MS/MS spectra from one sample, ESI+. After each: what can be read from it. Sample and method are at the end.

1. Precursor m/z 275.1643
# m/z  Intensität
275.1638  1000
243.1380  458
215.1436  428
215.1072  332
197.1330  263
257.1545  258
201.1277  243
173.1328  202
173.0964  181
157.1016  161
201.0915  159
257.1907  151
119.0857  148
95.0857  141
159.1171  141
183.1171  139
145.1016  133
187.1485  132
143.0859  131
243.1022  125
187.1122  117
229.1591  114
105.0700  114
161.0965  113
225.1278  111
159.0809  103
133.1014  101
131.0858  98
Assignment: Composition C17H23O3+; not identified further. (p = 1.00). RT 19.7 min.
Peaks:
- 95.0857 C7H11+
- 105.0700 C8H9+
- 119.0857 C9H11+
- 131.0858 C10H11+
- 133.1014 C10H13+
- 143.0859 C11H11+
- 145.1016 C11H13+
- 157.1016 C12H13+
- 159.0809 C11H11O+
- 159.1171 C12H15+
- 161.0965 C11H13O+
- 173.0964 C12H13O+
- 173.1328 C13H17+
- 183.1171 C14H15+ (loss of C3H8O3)
- 187.1122 C13H15O+ (loss of C4H8O2)
- 187.1485 C14H19+ (loss of C3H4O3)
- 197.1330 C15H17+ (loss of C2H6O3)
- 201.0915 C13H13O2+ (loss of C4H10O)
- 201.1277 C14H17O+ (loss of C3H6O2)
- 215.1072 C14H15O2+ (loss of C3H8O)
- 215.1436 C15H19O+ (loss of C2H4O2)
- 225.1278 C16H17O+ (loss of CH6O2)
- 229.1591 C16H21O+ (loss of CH2O2)
- 243.1380 C16H19O2+ (loss of CH4O)
- 257.1545 C17H21O2+ (loss of H2O)
- 275.1638 precursor

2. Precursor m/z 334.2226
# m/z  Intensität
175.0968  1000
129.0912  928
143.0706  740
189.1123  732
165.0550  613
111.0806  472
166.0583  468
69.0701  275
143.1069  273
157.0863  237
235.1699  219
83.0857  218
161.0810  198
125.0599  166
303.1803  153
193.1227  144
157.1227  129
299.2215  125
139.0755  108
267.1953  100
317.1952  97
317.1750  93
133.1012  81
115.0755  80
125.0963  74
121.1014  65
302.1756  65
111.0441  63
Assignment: C16H32NO6+; most likely C16H28O6 as [M+NH4]+. No structure assigned. (p = 0.96). RT 19.7 min.
Peaks:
- 69.0701 C5H9+
- 83.0857 C6H11+
- 111.0441 C6H7O2+
- 111.0806 C7H11O+
- 115.0755 C6H11O2+
- 121.1014 C9H13+
- 125.0599 C7H9O2+
- 125.0963 C8H13O+
- 129.0912 C7H13O2+
- 133.1012 C10H13+
- 139.0755 C8H11O2+
- 143.0706 C7H11O3+
- 143.1069 C8H15O2+
- 157.0863 C8H13O3+
- 157.1227 C9H17O2+
- 161.0810 C7H13O4+
- 165.0550 C9H9O3+
- 175.0968 C8H15O4+
- 189.1123 C9H17O4+
- 235.1699 C15H23O2+ (loss of CH9NO4)
- 303.1803 C15H27O6+ (loss of CH5N)

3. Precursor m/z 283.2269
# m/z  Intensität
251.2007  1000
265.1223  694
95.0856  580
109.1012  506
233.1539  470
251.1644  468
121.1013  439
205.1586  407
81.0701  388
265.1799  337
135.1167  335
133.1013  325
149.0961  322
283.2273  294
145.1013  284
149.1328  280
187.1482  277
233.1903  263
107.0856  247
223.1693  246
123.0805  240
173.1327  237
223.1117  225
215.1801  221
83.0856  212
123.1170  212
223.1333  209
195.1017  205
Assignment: Composition C17H31O3+; not identified further. (p = 0.99). RT 19.7 min.
Peaks:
- 81.0701 C6H9+
- 83.0856 C6H11+
- 95.0856 C7H11+
- 107.0856 C8H11+
- 109.1012 C8H13+
- 121.1013 C9H13+
- 123.0805 C8H11O+
- 123.1170 C9H15+
- 133.1013 C10H13+
- 135.1167 C10H15+
- 145.1013 C11H13+
- 149.0961 C10H13O+
- 149.1328 C11H17+
- 187.1482 C14H19+ (loss of C3H12O3)
- 205.1586 C14H21O+ (loss of C3H10O2)
- 215.1801 C16H23+ (loss of CH8O3)
- 223.1693 C14H23O2+ (loss of C3H8O)
- 233.1903 C16H25O+ (loss of CH6O2)
- 251.2007 C16H27O2+ (loss of CH4O)
- 283.2273 precursor

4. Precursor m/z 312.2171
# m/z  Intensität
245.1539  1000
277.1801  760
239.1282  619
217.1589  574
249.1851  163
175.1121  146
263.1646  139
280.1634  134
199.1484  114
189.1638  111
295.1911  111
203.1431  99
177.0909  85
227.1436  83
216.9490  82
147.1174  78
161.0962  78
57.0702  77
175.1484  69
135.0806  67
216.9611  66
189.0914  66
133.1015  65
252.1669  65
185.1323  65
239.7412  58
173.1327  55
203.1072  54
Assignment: C17H30NO4+; most likely C17H26O4 as [M+NH4]+. No structure assigned. (p = 0.99). RT 19.7 min.
Peaks:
- 57.0702 C4H9+
- 133.1015 C10H13+
- 135.0806 C9H11O+
- 147.1174 C11H15+
- 161.0962 C11H13O+
- 175.1484 C13H19+
- 185.1323 C14H17+
- 189.1638 C14H21+
- 199.1484 C15H19+
- 203.1431 C14H19O+
- 217.1589 C15H21O+ (loss of C2H9NO3)
- 227.1436 C16H19O+ (loss of CH11NO3)
- 239.1282 C13H19O4+ (loss of C4H11N)
- 245.1539 C16H21O2+ (loss of CH9NO2)
- 249.1851 C16H25O2+ (loss of CH5NO2)
- 263.1646 C16H23O3+ (loss of CH7NO)
- 277.1801 C17H25O3+ (loss of H2O + NH3)
- 295.1911 C17H27O4+ (loss of NH3)

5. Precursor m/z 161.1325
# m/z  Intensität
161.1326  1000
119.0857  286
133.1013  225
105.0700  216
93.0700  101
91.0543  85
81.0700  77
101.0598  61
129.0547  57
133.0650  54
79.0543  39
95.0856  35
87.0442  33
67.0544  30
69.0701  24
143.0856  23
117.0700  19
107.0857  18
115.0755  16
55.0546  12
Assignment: Composition C12H17+; not identified further. (p = 0.99). RT 19.7 min.
Peaks:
- 55.0546 C4H7+
- 67.0544 C5H7+ (loss of C7H10)
- 69.0701 C5H9+ (loss of C7H8)
- 79.0543 C6H7+ (loss of C6H10)
- 81.0700 C6H9+ (loss of C6H8)
- 91.0543 C7H7+ (loss of C5H10)
- 93.0700 C7H9+ (loss of C5H8)
- 95.0856 C7H11+ (loss of C5H6)
- 105.0700 C8H9+ (loss of C4H8)
- 107.0857 C8H11+ (loss of C4H6)
- 117.0700 C9H9+ (loss of C3H8)
- 119.0857 C9H11+ (loss of C3H6)
- 133.1013 C10H13+ (loss of C2H4)
- 161.1326 precursor

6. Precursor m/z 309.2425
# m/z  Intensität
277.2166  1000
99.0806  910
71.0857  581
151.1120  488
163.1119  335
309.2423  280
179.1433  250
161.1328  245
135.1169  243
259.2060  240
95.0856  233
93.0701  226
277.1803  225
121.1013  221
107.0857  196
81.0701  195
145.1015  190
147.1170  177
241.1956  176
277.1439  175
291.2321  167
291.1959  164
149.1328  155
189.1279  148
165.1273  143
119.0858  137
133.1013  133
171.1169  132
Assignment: Composition C19H33O3+; not identified further. Likely class: Fatty Acyls. (p = 1.00). RT 19.8 min.
Peaks:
- 71.0857 C5H11+
- 81.0701 C6H9+
- 93.0701 C7H9+
- 95.0856 C7H11+
- 99.0806 C6H11O+
- 107.0857 C8H11+
- 119.0858 C9H11+
- 121.1013 C9H13+
- 133.1013 C10H13+
- 135.1169 C10H15+
- 145.1015 C11H13+
- 147.1170 C11H15+
- 149.1328 C11H17+
- 151.1120 C10H15O+
- 161.1328 C12H17+
- 163.1119 C11H15O+
- 165.1273 C11H17O+
- 179.1433 C12H19O+
- 241.1956 C18H25+ (loss of CH8O3)
- 259.2060 C18H27O+ (loss of CH6O2)
- 277.2166 C18H29O2+ (loss of CH4O)
- 291.2321 C19H31O2+ (loss of H2O)
- 309.2423 precursor

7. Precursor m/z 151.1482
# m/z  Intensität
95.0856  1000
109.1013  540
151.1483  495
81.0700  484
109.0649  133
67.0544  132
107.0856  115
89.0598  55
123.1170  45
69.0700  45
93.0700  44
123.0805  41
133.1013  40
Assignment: Composition C11H19+; not identified further. (p = 1.00). RT 19.7 min.
Peaks:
- 67.0544 C5H7+ (loss of C6H12)
- 69.0700 C5H9+ (loss of C6H10)
- 81.0700 C6H9+ (loss of C5H10)
- 93.0700 C7H9+ (loss of C4H10)
- 95.0856 C7H11+ (loss of C4H8)
- 107.0856 C8H11+ (loss of C3H8)
- 109.1013 C8H13+ (loss of C3H6)
- 123.1170 C9H15+ (loss of C2H4)
- 151.1483 precursor

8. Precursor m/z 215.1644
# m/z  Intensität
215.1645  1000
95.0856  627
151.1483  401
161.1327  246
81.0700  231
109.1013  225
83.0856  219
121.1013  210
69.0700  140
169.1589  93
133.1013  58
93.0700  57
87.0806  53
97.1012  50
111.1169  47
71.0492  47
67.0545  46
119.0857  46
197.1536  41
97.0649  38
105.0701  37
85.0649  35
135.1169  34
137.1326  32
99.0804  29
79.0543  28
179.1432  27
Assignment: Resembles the [M+H-H2O]+ spectrum of Dodecanedioic acid (O=C(O)CCCCCCCCCCC(=O)O, m/z 213.1485); the precursor differs by +H2. (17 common, 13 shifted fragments) That gives C12H23O3+. Most simply two more hydrogens (a reduced form), position undetermined. The scaffold is a hypothesis. RT 19.7 min.
Peaks:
- 67.0545 C5H7+
- 69.0700 C5H9+
- 71.0492 C4H7O+
- 79.0543 C6H7+
- 81.0700 C6H9+
- 83.0856 C6H11+
- 85.0649 C5H9O+
- 87.0806 C5H11O+
- 93.0700 C7H9+
- 95.0856 C7H11+
- 97.0649 C6H9O+
- 97.1012 C7H13+
- 99.0804 C6H11O+
- 105.0701 C8H9+
- 109.1013 C8H13+
- 111.1169 C8H15+
- 119.0857 C9H11+ (loss of C3H12O3)
- 121.1013 C9H13+ (loss of C3H10O3)
- 133.1013 C10H13+ (loss of C2H10O3)
- 135.1169 C10H15+ (loss of C2H8O3)
- 137.1326 C10H17+ (loss of C2H6O3)
- 151.1483 C11H19+ (loss of CH2O2 + H2O)
- 161.1327 C12H17+ (loss of 3 H2O)
- 169.1589 C11H21O+ (loss of CH2O2)
- 215.1645 precursor

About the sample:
Listed for the study as a whole: Synechococcus, environmental samples
Acquired on: Q Exactive HF
Preparation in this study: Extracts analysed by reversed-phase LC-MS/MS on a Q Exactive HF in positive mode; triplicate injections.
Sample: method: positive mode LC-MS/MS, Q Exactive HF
Project: DOM Interlab-LCMS 2021 - Lab24
Tags: InterLab Study, DOM
